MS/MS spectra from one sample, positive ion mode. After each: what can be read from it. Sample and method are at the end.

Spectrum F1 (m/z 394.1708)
{"data": {"59.0496": [484, "C3H7O+"], "61.0401": 43, "79.0544": [145, "C6H7+"], "85.0286": [53, "C4H5O2+"], "93.0699": [48, "C7H9+"], "95.0855": [48, "C7H11+"], "107.0492": [140, "C7H7O+"], "109.1013": [308, "C8H13+"], "119.0857": [146, "C9H11+"], "123.0801": 39, "130.0499": 137, "137.0962": [424, "C9H13O+"], "141.0178": [470, "C6H5O4+"], "147.0794": [43, "C10H11O+"], "159.0295": [41, "C6H7O5+"], "165.0910": [1000, "C10H13O2+"], "183.1015": [299, "C10H15O3+"], "219.0626": 47}}
-> Ion C16H28NO10+, likely [M+NH4]+ of C16H24O10; structure open. RT = 1.8 min

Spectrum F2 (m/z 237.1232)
{"data": {"61.0401": 22, "91.0541": 17, "93.0700": 19, "103.0389": [64, "C4H7O3+"], "113.0418": 63, "120.0808": [1000, "C8H10N+"], "121.0648": [125, "C8H9O+"], "121.0840": 37, "126.0915": 13, "127.0573": 22, "135.0801": 14, "155.0525": 31, "173.0631": 123, "177.9672": 29, "210.0042": 19, "219.0502": 16, "220.0972": 34, "237.1233": [35, "C12H17N2O3+ (precursor)"]}}
-> Ion C12H17N2O3+, likely [M+H]+ of C12H16N2O3; structure open. RT = 1.9 min

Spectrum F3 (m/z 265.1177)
{"data": {"83.0604": [45, "C4H7N2+"], "84.0444": [219, "C4H6NO+"], "91.0542": [150, "C7H7+ benzyl/tropylium"], "101.0708": [35, "C4H9N2O+"], "102.0548": [13, "C4H8NO2+"], "129.0657": [119, "C5H9N2O2+"], "130.0498": [1000, "C5H8NO3+ (*C(CCC(N)=O)C(=O)O)"], "131.0533": 22, "136.0756": [171, "C8H10NO+ (*NC(=O)Cc1ccccc1)"], "147.0763": [110, "C5H11N2O3+ (*NC(CCC(N)=O)C(=O)O)"], "247.1076": [11, "C13H15N2O3+ (loss of H2O)"], "248.0910": [16, "C13H14NO4+ (loss of NH3)"], "265.1166": [33, "C13H17N2O4+ (precursor)"]}}
-> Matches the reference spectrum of Phenylacetylglutamine. Formula C13H16N2O4, ion [M+H]+, structure NC(=O)CCC(NC(=O)Cc1ccccc1)C(=O)O. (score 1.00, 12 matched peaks). RT = 1.8 min

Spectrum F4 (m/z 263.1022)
{"data": {"70.0653": 22, "116.0705": [127, "C5H10NO2+"], "120.0807": [105, "C8H10N+"], "121.0647": 15, "130.0650": [116, "C9H8N+"], "132.0443": 27, "149.0596": 18, "157.0760": [1000, "C10H9N2+"], "158.0600": [146, "C10H8NO+"], "158.0794": 34, "175.0865": [541, "C10H11N2O+ (loss of C3H4O3)"], "176.0896": 23, "199.0865": 24, "203.0813": [223, "C11H11N2O2+ (loss of C2H4O2)"], "217.0972": [70, "C12H13N2O2+ (loss of CH2O2)"], "221.0921": [228, "C11H13N2O3+ (loss of C2H2O)"], "245.0919": [84, "C13H13N2O3+ (loss of H2O)"], "263.1020": [33, "C13H15N2O4+ (precursor)"]}}
-> Ion formula C13H15N2O4+; adduct and structure open. RT = 1.9 min

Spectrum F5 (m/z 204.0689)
{"data": {"73.0108": [478, "C3H5S+"], "74.0061": [137, "C2H4NS+"], "84.0444": [117, "C4H6NO+"], "84.9597": 215, "88.0394": [90, "C3H6NO2+"], "98.9866": 61, "99.0262": [496, "C5H7S+"], "102.9702": 66, "116.0528": 33, "116.9970": 96, "130.0499": [177, "C5H8NO3+ (loss of C3H6S)"], "135.0076": 109, "144.9921": 111, "145.0317": [1000, "C6H9O2S+ (loss of C2H5NO)"], "162.0219": [164, "C5H8NO3S+ (loss of C3H6)"], "162.0583": [139, "C6H12NO2S+ (loss of C2H2O)"], "163.0026": 429, "181.0130": 60}}
-> Ion C8H14NO3S+, likely [M+H]+ of C8H13NO3S; structure open. RT = 1.8 min.
Ranked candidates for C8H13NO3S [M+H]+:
  N-acetyl-S-allylcysteine, C=CCSCC(NC(C)=O)C(=O)O: 48%
  none of these: 52%

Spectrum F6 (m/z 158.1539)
{"data": {"70.0654": [59, "C4H8N+ (loss of C5H12O)"], "83.0492": [63, "C5H7O+ (loss of C4H13N)"], "84.0809": [516, "C5H10N+ (loss of C4H10O)"], "86.0963": [31, "C5H12N+ (loss of C4H8O)"], "95.0856": [31, "C7H11+ (loss of C2H9NO)"], "98.0600": 35, "98.9866": 35, "112.0757": 62, "116.0705": 30, "116.9972": 73, "125.0024": 36, "128.9508": 39, "135.0077": 140, "140.1071": 56, "140.1433": [73, "C9H18N+ (loss of H2O)"], "141.1512": 68, "146.9615": 34, "158.1540": [1000, "C9H20NO+ (precursor)"]}}
-> Ion formula C9H20NO+; adduct and structure open. RT = 1.7 min

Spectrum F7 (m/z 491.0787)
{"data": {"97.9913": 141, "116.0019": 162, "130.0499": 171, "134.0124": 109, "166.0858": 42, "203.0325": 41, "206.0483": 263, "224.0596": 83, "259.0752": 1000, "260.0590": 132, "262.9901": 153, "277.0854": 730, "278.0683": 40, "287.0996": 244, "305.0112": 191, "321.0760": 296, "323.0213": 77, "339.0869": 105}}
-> Unknown. RT = 1.7 min

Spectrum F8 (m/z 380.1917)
{"data": {"81.0700": [75, "C6H9+"], "85.0286": [46, "C4H5O2+"], "93.0700": [87, "C7H9+"], "100.0757": 20, "107.0855": [1000, "C8H11+"], "108.0887": 23, "109.1013": [154, "C8H13+"], "111.0805": [128, "C7H11O+"], "114.0660": 22, "123.1168": [862, "C9H15+"], "124.1199": 20, "133.1012": [233, "C10H13+"], "141.0184": [93, "C6H5O4+"], "151.1118": [656, "C10H15O+"], "152.1152": 26, "169.1222": [336, "C10H17O2+"], "204.1021": 22, "205.0825": 33}}
-> Ion C16H30NO9+, likely [M+NH4]+ of C16H26O9; structure open. RT = 1.9 min

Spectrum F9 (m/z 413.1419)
{"data": {"102.0548": [17, "C4H8NO2+"], "120.0655": [196, "C4H10NO3+ (*NC(C(=O)O)C(C)O)"], "136.0617": [1000, "C5H6N5+ protonated adenine"], "162.0410": [842, "C6H4N5O+"], "163.0448": 10, "281.0987": [653, "C10H13N6O4+ (*n1cnc2c(NC(=O)NC(C(=O)O)C(C)O)ncnc21)"], "282.1014": 40}}
-> N6-Threonylcarbamoyladenosine, C15H20N6O8, [M+H]+, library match (level 2). SMILES CC(O)C(NC(=O)Nc1ncnc2c1ncn2C1OC(CO)C(O)C1O)C(=O)O. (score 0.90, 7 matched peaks). RT = 1.7 min

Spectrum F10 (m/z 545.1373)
{"data": {"84.0444": [166, "C4H6NO+"], "91.0541": [90, "C7H7+"], "122.0270": [114, "C3H8NO2S+"], "129.0657": 33, "130.0499": [1000, "C5H8NO3+"], "153.0660": [57, "C7H9N2O2+"], "177.0328": 131, "177.9992": [80, "C5H8NO2S2+"], "181.0602": [50, "C8H9N2O3+"], "188.0712": [121, "C11H10NO2+"], "195.0257": 58, "199.0710": [158, "C8H11N2O4+"], "223.0209": 86, "231.0429": 61, "265.1187": [88, "C13H17N2O4+"], "289.0306": 93, "298.0521": 88, "317.1133": 162}}
-> Ion C21H29N4O9S2+, likely [M+H]+ of C21H28N4O9S2; structure open. RT = 1.7 min.
Ranked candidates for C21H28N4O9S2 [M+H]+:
  NC(CSSCC(NC(=O)CCC(NC(=O)Cc1ccccc1)C(=O)O)C(=O)NCC(=O)O)C(=O)O (in silico): 20%
  none of these: 80%

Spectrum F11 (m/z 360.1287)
{"data": {"61.0401": 67, "85.0285": [112, "C4H5O2+"], "93.0699": [52, "C7H9+"], "109.0646": [64, "C7H9O+"], "121.0646": [209, "C8H9O+"], "125.0599": [51, "C7H9O2+"], "141.0181": [158, "C6H5O4+"], "149.0597": [1000, "C9H9O2+"], "150.0629": 55, "153.0544": [239, "C8H9O3+"], "163.0753": [71, "C10H11O2+"], "167.0704": [208, "C9H11O3+"], "167.1067": [65, "C10H15O2+"], "170.0573": [174, "C8H10O4+•"], "184.0372": 91, "185.0808": [655, "C9H13O4+"], "275.0693": 116, "293.0805": 53}}
-> Ion C15H22NO9+, likely [M+NH4]+ of C15H18O9; structure open. RT = 2.0 min.
Ranked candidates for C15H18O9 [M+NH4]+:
  O=C(CCc1cccc(O)c1)OC1OC(C(=O)O)C(O)C(O)C1O: 10%
  none of these: 90%

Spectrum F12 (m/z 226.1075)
{"data": {"55.0182": [65, "C3H3O+"], "69.0702": [251, "C5H9+"], "72.0810": 37, "83.0604": 44, "84.0445": [736, "C4H6NO+"], "86.0965": [309, "C5H12N+"], "97.0648": [177, "C6H9O+"], "102.0549": [127, "C4H8NO2+"], "114.0662": 191, "114.0914": [280, "C6H12NO+"], "129.0659": 47, "130.0499": [1000, "C5H8NO3+ (loss of C6H8O)"], "150.0550": [56, "C8H8NO2+ (loss of C3H8O2)"], "151.0385": 37, "180.1014": [68, "C10H14NO2+ (loss of CH2O2)"], "197.1281": 83, "209.0445": 42, "226.1073": [78, "C11H16NO4+ (precursor)"]}}
-> Ion formula C11H16NO4+; adduct and structure open. Class: Carboxylic acids and derivatives. RT = 1.8 min

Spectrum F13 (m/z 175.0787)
{"data": {"55.0547": 11, "61.0110": [198, "C2H5S+"], "67.0545": 10, "69.0701": [1000, "C5H9+"], "70.0734": 26, "73.0286": 12, "73.0650": [165, "C4H9O+"], "87.0263": [46, "C4H7S+ (loss of C4H8O2)"], "97.0647": [153, "C6H9O+ (loss of C2H6OS)"], "101.0418": 12, "115.0752": [143, "C6H11O2+ (loss of C2H4S)"], "158.0602": 12, "175.0776": [21, "C8H15O2S+ (precursor)"]}}
-> Ion formula C8H15O2S+; adduct and structure open. RT = 1.9 min

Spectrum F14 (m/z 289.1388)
{"data": {"70.0290": [157, "C3H4NO+"], "84.0445": 38, "85.0284": [60, "C4H5O2+"], "86.0965": [1000, "C5H12N+"], "88.0393": [161, "C3H6NO2+"], "114.0914": 27, "129.0656": [50, "C5H9N2O2+"], "130.0499": [280, "C5H8NO3+"], "132.1019": [266, "C6H14NO2+"], "147.0763": [40, "C5H11N2O3+"], "155.1180": [49, "C8H15N2O+"], "158.0448": [136, "C6H8NO4+"], "183.1131": 33, "184.0960": 27, "201.1234": [202, "C9H17N2O3+ (loss of C3H4O3)"], "225.1236": [50, "C11H17N2O3+ (loss of CH2O2 + H2O)"], "243.1338": [65, "C11H19N2O4+ (loss of CH2O2)"], "247.1286": [61, "C10H19N2O5+ (loss of C2H2O)"]}}
-> Ion C12H21N2O6+, likely [M+H]+ of C12H20N2O6; structure open. RT = 1.8 min

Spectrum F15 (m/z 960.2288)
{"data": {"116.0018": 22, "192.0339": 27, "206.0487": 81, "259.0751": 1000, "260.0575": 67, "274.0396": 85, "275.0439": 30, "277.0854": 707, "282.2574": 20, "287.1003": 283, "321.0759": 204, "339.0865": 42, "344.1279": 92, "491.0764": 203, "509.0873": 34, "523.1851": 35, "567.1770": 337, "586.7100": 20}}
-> Not annotated. RT = 1.7 min

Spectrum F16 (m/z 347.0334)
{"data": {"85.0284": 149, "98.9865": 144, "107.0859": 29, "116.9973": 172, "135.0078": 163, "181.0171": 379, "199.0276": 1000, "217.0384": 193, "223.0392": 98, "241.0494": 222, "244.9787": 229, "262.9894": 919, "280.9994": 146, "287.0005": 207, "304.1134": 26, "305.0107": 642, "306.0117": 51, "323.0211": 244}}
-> No annotation. RT = 1.7 min

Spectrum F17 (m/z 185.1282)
{"data": {"79.0544": [42, "C6H7+"], "84.9597": 58, "85.0286": [51, "C4H5O2+"], "86.0965": [207, "C5H12N+ (loss of C4H5NO2)"], "93.0699": [56, "C7H9+ (loss of C2H8N2O2)"], "98.0599": [83, "C5H8NO+ (loss of C4H9NO)"], "100.0756": [58, "C5H10NO+ (loss of C4H7NO)"], "112.1118": [50, "C7H14N+ (loss of C2H3NO2)"], "121.0646": [94, "C8H9O+ (loss of CH8N2O)"], "125.0595": [50, "C7H9O2+ (loss of C2H8N2)"], "125.1072": [238, "C7H13N2+ (loss of C2H4O2)"], "126.0913": [1000, "C7H12NO+ (loss of C2H5NO)"], "138.0912": [43, "C8H12NO+ (loss of CH5NO)"], "139.0750": [47, "C8H11O2+ (loss of CH6N2)"], "140.1069": [68, "C8H14NO+ (loss of CH3NO)"], "143.1179": [124, "C7H15N2O+ (loss of C2H2O)"], "163.0030": 39, "185.1284": [270, "C9H17N2O2+ (precursor)"]}}
-> Ion formula C9H17N2O2+; adduct and structure open. RT = 1.6 min

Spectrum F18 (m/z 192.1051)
{"data": {"61.0110": [273, "C2H5S+"], "69.0701": [1000, "C5H9+"], "70.0734": 25, "73.0650": [174, "C4H9O+"], "87.0263": [73, "C4H7S+"], "97.0647": [284, "C6H9O+ (loss of C2H9NOS)"], "101.0419": 20, "115.0753": [646, "C6H11O2+ (loss of C2H7NS)"], "116.0787": 20, "129.0367": 33, "175.0786": [877, "C8H15O2S+ (loss of NH3)"], "176.0821": 42, "192.1040": [11, "C8H18NO2S+ (precursor)"]}}
-> Ion formula C8H18NO2S+; adduct and structure open. RT = 1.9 min

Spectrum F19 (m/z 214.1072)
{"data": {"61.0401": 160, "69.0702": [124, "C5H9+"], "83.0856": [409, "C6H11+"], "95.0857": [160, "C7H11+"], "107.0491": [169, "C7H7O+"], "111.0805": [336, "C7H11O+"], "123.0804": [178, "C8H11O+ (loss of C2H5NO3)"], "124.0396": [209, "C6H6NO2+ (loss of C4H10O2)"], "137.0598": [126, "C8H9O2+ (loss of C2H7NO2)"], "139.0754": [120, "C8H11O2+ (loss of C2H5NO2)"], "140.1071": [121, "C8H14NO+ (loss of C2H2O3)"], "151.0755": [148, "C9H11O2+ (loss of CH5NO2)"], "157.0860": [211, "C8H13O3+ (loss of C2H3NO)"], "168.0804": 217, "168.1018": [428, "C9H14NO2+ (loss of CH2O2)"], "175.0964": [1000, "C8H15O4+ (loss of C2HN)"], "186.1118": [198, "C9H16NO3+ (loss of CO)"], "196.0971": [135, "C10H14NO3+ (loss of H2O)"]}}
-> Ion formula C10H16NO4+; adduct and structure open. RT = 1.9 min.
Ranked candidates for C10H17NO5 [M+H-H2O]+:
  Suberyl glycine, O=C(O)CCCCCCC(=O)NCC(=O)O: 30%
  none of these: 70%

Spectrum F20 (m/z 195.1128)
{"data": {"76.0394": [39, "C2H6NO2+"], "87.0440": [40, "C4H7O2+"], "89.0597": 53, "91.0541": [70, "C7H7+"], "108.0443": [30, "C6H6NO+ (loss of C4H9NO)"], "120.0443": [71, "C7H6NO+ (loss of C3H9NO)"], "121.0283": [302, "C7H5O2+ (loss of C3H10N2)"], "121.0758": [20, "C7H9N2+ (loss of C3H6O2)"], "135.0440": [40, "C8H7O2+ (loss of C2H8N2)"], "136.0757": [26, "C8H10NO+ (loss of C2H5NO)"], "138.0660": 185, "149.1072": [138, "C9H13N2+ (loss of CH2O2)"], "150.1148": 23, "159.0916": [20, "C10H11N2+ (loss of 2 H2O)"], "166.0861": [41, "C9H12NO2+ (loss of CH3N)"], "177.0540": 23, "177.1022": [255, "C10H13N2O+ (loss of H2O)"], "195.1127": [1000, "C10H15N2O2+ (precursor)"]}}
-> Ion formula C10H15N2O2+; adduct and structure open. RT = 2.0 min

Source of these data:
Species: Homo sapiens
MS platform: Q Exactive
Method: C18 RP-UHPLC, positive mode, Q Exactive
Material: urine
Project: IIN - Seed Urine Data
